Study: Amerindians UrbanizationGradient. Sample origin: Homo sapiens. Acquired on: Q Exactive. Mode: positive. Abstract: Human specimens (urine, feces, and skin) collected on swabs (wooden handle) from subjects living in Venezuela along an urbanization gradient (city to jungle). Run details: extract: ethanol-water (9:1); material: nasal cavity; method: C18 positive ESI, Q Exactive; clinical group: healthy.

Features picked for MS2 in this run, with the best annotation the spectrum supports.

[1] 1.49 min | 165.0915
strong (>30%): 137.096 [C9H13O+ (loss of CO)] 123.081 [C8H11O+ (loss of C2H2O)] 105.034 [C7H5O+ (loss of C3H8O)]
medium (5-30%): 165.091 [precursor] 155.107 149.060 [C9H9O2+ (loss of CH4)] 147.081 [C10H11O+ (loss of H2O)] 142.967 141.979 133.028 119.086 [C9H11+ (loss of CH2O2)] 109.101 [C8H13+ (loss of C2O2)] 95.086 [C7H11+ (loss of C3H2O2)] 95.049 [C6H7O+ (loss of C4H6O)]
Result: Ion formula C10H13O2+; adduct and structure open. Estimated probability 1.00.

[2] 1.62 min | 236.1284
strong (>30%): 236.128 [precursor] 167.071 [C9H11O3+ (loss of C4H7N)]
medium (5-30%): 70.066 [C4H8N+ (loss of C9H10O3)]
weak (<5%): 220.098 [C12H14NO3+ (loss of CH4)] 213.923 191.071 [C11H11O3+ (loss of C2H7N)] 176.047 87.044 [C4H7O2+ (loss of C9H11NO)] 84.960 56.965
Result: Ion formula C13H18NO3+; adduct and structure open. Estimated probability 0.98.

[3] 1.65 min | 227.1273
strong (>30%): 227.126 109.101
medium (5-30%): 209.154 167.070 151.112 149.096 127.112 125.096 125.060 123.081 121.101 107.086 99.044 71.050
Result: No annotation.

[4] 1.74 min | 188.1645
strong (>30%): 188.165 [precursor] 142.159 [C9H20N+ (loss of CH2O2)]
medium (5-30%): 132.102 [C6H14NO2+ (loss of C4H8)] 100.112 [C6H14N+ (loss of C4H8O2)] 86.097 [C5H12N+ (loss of C5H10O2)]
weak (<5%): 167.070 162.036 155.034 153.091 153.031 127.039 58.066 [C3H8N+ (loss of C7H14O2)] 57.070 [C4H9+ (loss of C6H13NO2)] 56.965
Result: Ion C10H22NO2+, likely [M+H]+ of C10H21NO2; structure open. Class: Carboxylic acids and derivatives. Estimated probability 0.95.
Ranked candidates for C10H21NO2 [M+H]+: 36% 2-(dibutylamino)acetic acid, CCCCN(CCCC)CC(=O)O | 64% something else

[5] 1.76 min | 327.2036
strong (>30%): 133.086 [C6H13O3+ (loss of C8H18O5)] 89.060 [C4H9O2+]
medium (5-30%): 177.112 [C8H17O4+ (loss of C6H14O4)]
weak (<5%): 309.166
Result: C14H30O8, seen as [M+H]+; assigned to heptaethylene glycol, OCCOCCOCCOCCOCCOCCOCCO. Estimated probability 0.99.
Ranked candidates for C14H30O8 [M+H]+: 99% heptaethylene glycol, OCCOCCOCCOCCOCCOCCOCCO | 1% something else

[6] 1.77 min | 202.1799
strong (>30%): 202.180 [precursor] 142.159 [C9H20N+ (loss of C2H4O2)]
medium (5-30%): 100.112 [C6H14N+ (loss of C5H10O2)] 83.086 [C6H11+ (loss of C5H13NO2)]
weak (<5%): 143.163 139.075 111.080 [C7H11O+ (loss of C4H13NO)] 99.044 93.070 86.097 [C5H12N+ (loss of C6H12O2)] 55.055
Result: Ion formula C11H24NO2+; adduct and structure open. Class: Carboxylic acids and derivatives. Estimated probability 1.00.

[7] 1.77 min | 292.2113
strong (>30%): 292.212 [precursor] 274.201 [C14H28NO4+ (loss of H2O)]
medium (5-30%): 275.204 232.154 [C11H22NO4+ (loss of C3H8O)] 143.094 142.159 [C9H20N+ (loss of C5H10O5)] 139.039 [C7H7O3+ (loss of C7H23NO2)] 123.044 [C7H7O2+ (loss of C7H23NO3)] 100.112 [C6H14N+ (loss of C8H16O5)]
weak (<5%): 256.191 [C14H26NO3+ (loss of 2 H2O)] 193.138 130.159 [C8H20N+ (loss of C6H10O5)]
Result: Ion C14H30NO5+, likely [M+H]+ of C14H29NO5; structure open. Class: Organooxygen compounds. Estimated probability 0.96.

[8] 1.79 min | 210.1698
strong (>30%): 99.044 [C5H7O2+ (loss of C4H17NO2)] 59.050 [C3H7O+ (loss of C6H17NO3)]
medium (5-30%): 193.146 193.049 169.122 151.112 135.080 133.101 117.091 [C6H13O2+ (loss of C3H11NO2)] 109.065 [C7H9O+ (loss of C2H15NO3)] 95.049 [C6H7O+ (loss of C3H17NO3)] 93.070 [C7H9+ (loss of C2H15NO4)] 71.049 [C4H7O+ (loss of C5H17NO3)] 57.034 [C3H5O+ (loss of C6H19NO3)]
Result: Ion C9H24NO4+, likely [M+NH4]+ of C9H20O4; structure open. Class: Organooxygen compounds. Estimated probability 0.91.

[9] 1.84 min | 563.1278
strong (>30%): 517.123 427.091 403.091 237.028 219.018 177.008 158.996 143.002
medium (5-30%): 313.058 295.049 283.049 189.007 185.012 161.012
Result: Not annotated.

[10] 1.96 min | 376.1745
strong (>30%): 303.086 [C16H15O6+ (loss of C4H11N)] 151.039 [C8H7O3+] 74.097 [C4H12N+]
medium (5-30%): 304.091 181.050 [C9H9O4+ (loss of C11H17NO2)] 139.039 [C7H7O3+] 137.060 [C8H9O2+] 123.044 [C7H7O2+]
weak (<5%): 193.050 [C10H9O4+ (loss of C10H17NO2)] 165.055 [C9H9O3+] 163.039 147.044
Result: Ion C20H26NO6+, likely [M+H]+ of C20H25NO6; structure open. Class: Flavonoids. Estimated probability 0.95.
Ranked candidates for C20H25NO6 [M+H]+: 10% CCN(CC)Cc1c(O)cc(O)c2c1OC(c1ccc(O)c(O)c1)C(O)C2 (in silico) | 90% something else

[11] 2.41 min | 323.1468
strong (>30%): 323.148 [precursor]
medium (5-30%): 305.136 [C15H22NaO5+ (loss of H2O)]
weak (<5%): 306.140 305.167 287.164 202.108 153.091 125.096 [C8H13O+ (loss of C7H11NaO5)] 123.081 [C8H11O+] 109.065 107.086 99.044 [C5H7O2+] 95.086 81.070 [C6H9+]
Result: Ion C15H24NaO6+, likely [M+Na]+ of C15H24O6; structure open. Estimated probability 0.94.

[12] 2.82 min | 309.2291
strong (>30%): 245.070 59.050 [C3H7O+]
medium (5-30%): 263.080 227.059 117.091 [C6H13O2+ (loss of C9H20O4)] 57.034 [C3H5O+]
weak (<5%): 175.133
Result: Ion C15H33O6+, likely [M+H]+ of C15H32O6; structure open. Estimated probability 0.94.
Ranked candidates for C15H32O6 [M+H]+: 28% PPG (5), CC(O)COC(C)COC(C)COC(C)COC(C)CO | 8% CC(O)COCC(C)OC(C)COCC(C)OC(C)CO | 4% CC(O)COC(C)COCC(C)OCC(C)OCC(C)O | 3% OCCCOCCCOCCCOCCCOCCCO | 57% something else

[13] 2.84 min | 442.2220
strong (>30%): 442.222 [precursor] 424.212 [C25H30NO5+ (loss of H2O)]
medium (5-30%): 425.216 412.212 [C24H30NO5+ (loss of CH2O)] 409.188 [C24H27NO5+•] 408.181 [C24H26NO5+ (loss of CH6O)] 394.165 [C23H24NO5+ (loss of C2H8O)] 341.139 [C20H21O5+ (loss of C5H11NO)] 309.112 [C19H17O4+ (loss of C6H15NO2)] 110.096 [C7H12N+]
weak (<5%): 391.179 366.172 84.081 [C5H10N+]
Result: Best ion formula, uncertain: C25H32NO6+. Estimated probability 0.75.

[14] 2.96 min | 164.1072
strong (>30%): 164.107 [precursor] 119.049 [C8H7O+ (loss of C2H7N)] 72.045 [C3H6NO+ (loss of C7H8)]
medium (5-30%): 93.070 [C7H9+ (loss of C3H5NO)]
weak (<5%): 139.982 123.081 120.053 119.086 109.065 [C7H9O+ (loss of C3H5N)] 107.086 105.070 100.024 91.054 [C7H7+ (loss of C3H7NO)]
Result: Ion C10H14NO+, likely [M+H]+ of C10H13NO; structure open. Estimated probability 0.96.
Ranked candidates for C10H13NO [M+H]+: 9% N,N,4-trimethylbenzamide, Cc1ccc(C(=O)N(C)C)cc1 | 8% n,n,3-trimethylbenzamide, Cc1cccc(C(=O)N(C)C)c1 | 4% N,N-dimethylcyclohepta-2,4,6-triene-1-carboxamide, CN(C)C(=O)C1C=CC=CC=C1 | 79% something else

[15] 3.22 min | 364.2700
strong (>30%): 293.211 [C18H29O3+ (loss of H9NO3)] 275.200 [C18H27O2+ (loss of H11NO4)] 153.127 [C10H17O+] 139.112 [C9H15O+] 125.096 [C8H13O+] 107.086 [C8H11+] 99.081 [C6H11O+] 95.086 [C7H11+] 93.070 [C7H9+] 83.086 [C6H11+] 83.049 [C5H7O+] 81.070 [C6H9+] 79.055 [C6H7+] 67.055 [C5H7+]
Result: Ion C18H38NO6+, likely [M+NH4]+ of C18H34O6; structure open. Estimated probability 0.98.

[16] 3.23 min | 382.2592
strong (>30%): 382.260 [precursor] 290.211 [C18H28NO2+ (loss of C3H8O3)]
medium (5-30%): 308.221 [C18H30NO3+ (loss of C3H6O2)] 123.042
weak (<5%): 364.249 [C21H34NO4+ (loss of H2O)] 291.215 262.217 [C17H28NO+ (loss of C4H8O4)] 127.112 115.076 [C6H11O2+] 59.050 [C3H7O+]
Result: Ion C21H36NO5+, likely [M+H]+ of C21H35NO5; structure open. Estimated probability 0.73.

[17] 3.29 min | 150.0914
strong (>30%): 150.092 [precursor] 122.097 [C8H12N+ (loss of CO)]
medium (5-30%): 135.068 [C8H9NO+•] 120.081 [C8H10N+ (loss of CH2O)] 107.073 [C7H9N+•]
weak (<5%): 128.019 123.100 123.080 122.019 121.089 105.070 93.070 91.054 79.054
Result: Level 3: C9H11NO | [M+H]+ | 4-(Dimethylamino)benzaldehyde or isomer | N(C)(C)c1ccc(C=O)cc1 The spectrum does not separate it from N-(2,4-Dimethylphenyl)formamide (Cc1ccc(NC=O)c(C)c1).

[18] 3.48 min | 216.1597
strong (>30%): 170.118 [C9H16NO2+ (loss of C2H6O)] 128.107 [C7H14NO+ (loss of C4H8O2)] 86.097 [C5H12N+ (loss of C6H10O3)]
medium (5-30%): 174.149 [C9H20NO2+ (loss of C2H2O)] 171.121
weak (<5%): 129.111
Result: C11H21NO3, seen as [M+H]+; assigned to Ethyl 3-(N-butylacetamido)propionate, CCCCN(CCC(=O)OCC)C(C)=O. Class: Carboxylic acids and derivatives. Estimated probability 0.96.
Ranked candidates for C11H21NO3 [M+H]+: 96% Ethyl 3-(N-butylacetamido)propionate, CCCCN(CCC(=O)OCC)C(C)=O | 4% something else

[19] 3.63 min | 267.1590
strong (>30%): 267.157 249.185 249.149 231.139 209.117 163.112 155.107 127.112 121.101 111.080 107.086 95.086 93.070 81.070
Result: Not annotated.

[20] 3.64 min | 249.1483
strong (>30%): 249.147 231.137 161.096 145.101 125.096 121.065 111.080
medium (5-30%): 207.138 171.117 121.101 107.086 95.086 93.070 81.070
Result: Unknown.

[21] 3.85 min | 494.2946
strong (>30%): 459.260 [C23H39O9+ (loss of H2O + NH3)] 441.248 [C23H37O8+ (loss of 2 H2O + NH3)] 271.154 [C14H23O5+] 253.143 [C14H21O4+] 245.138 [C12H21O5+] 227.128 [C12H19O4+] 215.128 [C11H19O4+] 189.112 [C9H17O4+] 151.112 [C10H15O+] 133.101 [C10H13+] 125.096 [C8H13O+] 109.101 [C8H13+] 97.101 [C7H13+]
medium (5-30%): 107.086 [C8H11+]
Result: Ion formula C23H44NO10+; adduct and structure open. Estimated probability 1.00.

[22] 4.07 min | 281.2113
strong (>30%): 281.210 [precursor] 263.200 [C17H27O2+ (loss of H2O)] 135.117 [C10H15+ (loss of C7H14O3)] 133.101 [C10H13+ (loss of C7H16O3)] 125.096 [C8H13O+ (loss of C9H16O2)] 123.081 [C8H11O+ (loss of C9H18O2)] 121.101 109.101 [C8H13+ (loss of C9H16O3)] 107.086 [C8H11+ (loss of C9H18O3)] 99.081 [C6H11O+ (loss of C11H18O2)] 99.044 95.086 [C7H11+ (loss of C10H18O3)] 93.070 [C7H9+ (loss of C10H20O3)] 81.070 [C6H9+]
Result: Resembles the [M+H-H2O]+ spectrum of FA 18:3;O2 (m/z 293.2111); the precursor differs by -C. Ion formula C17H29O3+. The scaffold is a hypothesis.

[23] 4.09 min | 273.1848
strong (>30%): 255.175 [C18H23O+ (loss of H2O)]
medium (5-30%): 273.185 [precursor] 213.164 [C16H21+ (loss of C2H4O2)] 197.132 [C15H17+ (loss of C3H8O2)] 185.132 [C14H17+ (loss of C4H8O2)] 171.116 [C13H15+ (loss of C5H10O2)] 169.101 [C13H13+ (loss of C5H12O2)] 157.101 [C12H13+ (loss of C6H12O2)] 145.101 [C11H13+ (loss of C7H12O2)] 131.086 [C10H11+ (loss of C8H14O2)] 119.086 [C9H11+ (loss of C9H14O2)] 95.086 [C7H11+ (loss of C11H14O2)] 93.070 [C7H9+ (loss of C11H16O2)] 81.070 [C6H9+ (loss of C12H16O2)]
Result: Ion formula C18H25O2+; adduct and structure open. Estimated probability 1.00.

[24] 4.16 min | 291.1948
strong (>30%): 291.195 [precursor] 273.185 [C18H25O2+ (loss of H2O)] 149.096 [C10H13O+ (loss of C8H14O2)] 107.049 [C7H7O+ (loss of C11H20O2)]
medium (5-30%): 175.112 [C12H15O+ (loss of C6H12O2)] 165.091 123.080 [C8H11O+ (loss of C10H16O2)] 119.086 [C9H11+ (loss of C9H16O3)] 109.101 [C8H13+ (loss of C10H14O3)] 107.086 [C8H11+ (loss of C10H16O3)] 97.065 [C6H9O+ (loss of C12H18O2)] 95.086 [C7H11+ (loss of C11H16O3)] 93.070 [C7H9+ (loss of C11H18O3)] 81.070 [C6H9+]
Result: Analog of FA 18:4;O; mass difference -2.0157, -H2. Ion C18H27O3+, neutral C18H26O3. The scaffold is a hypothesis.

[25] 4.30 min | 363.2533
strong (>30%): 363.251 [precursor]
medium (5-30%): 209.116 [C12H17O3+ (loss of C10H18O)] 135.117 [C10H15+] 133.101 [C10H13+] 125.097 [C8H13O+] 121.101 109.101 [C8H13+] 107.085 [C8H11+] 99.080 [C6H11O+] 95.085 [C7H11+] 93.070 [C7H9+] 83.086 [C6H11+] 81.070 [C6H9+] 57.070 [C4H9+]
Result: Ion formula C22H35O4+; adduct and structure open. Estimated probability 0.99.

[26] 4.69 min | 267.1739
strong (>30%): 267.174 [precursor] 85.065 [C5H9O+ (loss of C14H14)]
medium (5-30%): 249.186 249.164 [C19H21+ (loss of H2O)] 183.117 [C14H15+ (loss of C5H8O)] 151.112 [C10H15O+ (loss of C9H8)] 99.081 [C6H11O+ (loss of C13H12)] 95.086 [C7H11+ (loss of C12H12O)] 71.086 [C5H11+ (loss of C14H12O)]
weak (<5%): 133.101 93.070 83.086 69.070 67.055 [C5H7+]
Result: Best ion formula, uncertain: C19H23O+. Estimated probability 0.75.

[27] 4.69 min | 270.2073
strong (>30%): 270.208 [precursor] 213.127 172.133 [C9H18NO2+ (loss of C6H10O)] 121.101 116.107 [C6H14NO+ (loss of C9H14O2)] 112.112 [C7H14N+ (loss of C8H14O3)] 109.101 [C8H13+ (loss of C7H15NO3)] 95.086 [C7H11+ (loss of C8H17NO3)] 81.070 [C6H9+ (loss of C9H19NO3)] 67.055 [C5H7+]
medium (5-30%): 227.144 107.086 [C8H11+ (loss of C7H17NO3)] 93.070 [C7H9+ (loss of C8H19NO3)] 69.070 [C5H9+]
Result: Ion C15H28NO3+, likely [M+H]+ of C15H27NO3; structure open. Estimated probability 0.91.

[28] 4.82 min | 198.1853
strong (>30%): 198.186 [precursor]
medium (5-30%): 163.148 [C12H19+ (loss of H2O + NH3)] 111.117 [C8H15+ (loss of C4H9NO)] 86.060 [C4H8NO+ (loss of C8H16)] 83.086 [C6H11+ (loss of C6H13NO)] 69.070 [C5H9+ (loss of C7H15NO)]
weak (<5%): 181.159 [C12H21O+ (loss of NH3)] 121.101 107.086 [C8H11+ (loss of C4H13NO)] 100.076 [C5H10NO+ (loss of C7H14)] 97.101 [C7H13+ (loss of C5H11NO)] 81.070 [C6H9+ (loss of C6H15NO)] 57.070 [C4H9+ (loss of C8H15NO)] 55.055 [C4H7+ (loss of C8H17NO)]
Result: Ion C12H24NO+, likely [M+H]+ of C12H23NO; structure open. Estimated probability 0.85.

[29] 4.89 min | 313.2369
strong (>30%): 295.227 [C18H31O3+ (loss of H2O)] 277.216 [C18H29O2+ (loss of 2 H2O)] 179.143 [C12H19O+ (loss of C6H14O3)] 125.096 [C8H13O+ (loss of C10H20O3)] 121.101 113.096 109.101 [C8H13+] 97.101 [C7H13+] 95.086 [C7H11+] 85.101 [C6H13+] 83.086 [C6H11+] 81.070 [C6H9+] 69.070 [C5H9+] 57.070 [C4H9+]
Result: Level 3: related to FA 18:2, with +O2 (+31.9898 Da). So [M+H]+ of C18H32O4. Reads as two more oxygens. The formula is firmer than the structure.

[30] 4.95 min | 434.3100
strong (>30%): 176.056 [C6H10NO5+] 134.045 [C4H8NO4+] 132.066 [C5H10NO3+] 130.050 [C5H8NO3+] 102.055 [C4H8NO2+] 88.039 [C3H6NO2+]
medium (5-30%): 434.313 [precursor] 416.301 [C22H42NO6+ (loss of H2O)] 370.296 [C21H40NO4+ (loss of CH2O2 + H2O)] 146.045 [C5H8NO4+] 119.086 [C9H11+] 109.101 [C8H13+] 95.086 [C7H11+] 81.070 [C6H9+]
Result: Ion C22H44NO7+, likely [M+H]+ of C22H43NO7; structure open. Estimated probability 0.97.
Ranked candidates for C22H43NO7 [M+H]+: 7% CCCCCCCCCCCCCCC(O)C(O)C(CO)N(CC(=O)O)CC(=O)O (in silico) | 5% CCCCCCCCCCCCCCC(O)C(O)C(CO)NC(CC(=O)O)C(=O)O (in silico) | 88% something else

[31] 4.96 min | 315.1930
strong (>30%): 315.195 [precursor]
medium (5-30%): 279.232 269.190 251.179 187.112 [C13H15O+ (loss of C5H13NaO2)] 155.107 [C9H15O2+ (loss of C9H13NaO)] 149.060 [C9H9O2+ (loss of C9H19NaO)] 147.081 [C10H11O+ (loss of C8H17NaO2)] 109.101 [C8H13+] 107.086 [C8H11+] 95.086 [C7H11+] 93.070 [C7H9+] 81.070 [C6H9+] 67.055 [C5H7+]
Result: Ion formula C18H28NaO3+; adduct and structure open. Another ion of the same compound would help confirm this. Estimated probability 0.98.

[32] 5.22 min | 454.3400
strong (>30%): 103.039 [C4H7O3+] 89.060 [C4H9O2+] 85.101 [C6H13+] 71.086 [C5H11+]
medium (5-30%): 229.217 [C14H29O2+] 147.102 [C7H15O3+] 147.065 [C6H11O4+] 133.086 [C6H13O3+] 131.070 [C6H11O3+] 103.075 [C5H11O2+] 95.086 [C7H11+] 87.044 [C4H7O2+] 59.050 [C3H7O+] 57.070 [C4H9+]
Result: Ion C22H48NO8+, likely [M+NH4]+ of C22H44O8; structure open. Estimated probability 0.97.
Ranked candidates for C22H44O8 [M+NH4]+: 24% CCCCCCCCCCOCCOCCOCCOCCOCCOCC(=O)O | 76% something else

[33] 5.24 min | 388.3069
strong (>30%): 106.050 [C3H8NO3+] 60.045 [C2H6NO+]
medium (5-30%): 353.269 88.040 [C3H6NO2+]
weak (<5%): 388.308 [precursor] 370.297 [C21H40NO4+ (loss of H2O)] 279.232 135.117 [C10H15+] 121.101 95.086 [C7H11+] 81.070 [C6H9+] 69.070 [C5H9+]
Result: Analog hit: 3-hydroxyhexadecanoyl serine | CCCCCCCCCCCCCC(O)CC(=O)NC(CO)C(=O)O | [M+H]+ | delta +28.0313 | +C2H4. Ion C21H42NO5+, neutral C21H41NO5. Probably C2H4 more (chain two carbons longer, or two methyls); the site is not known.
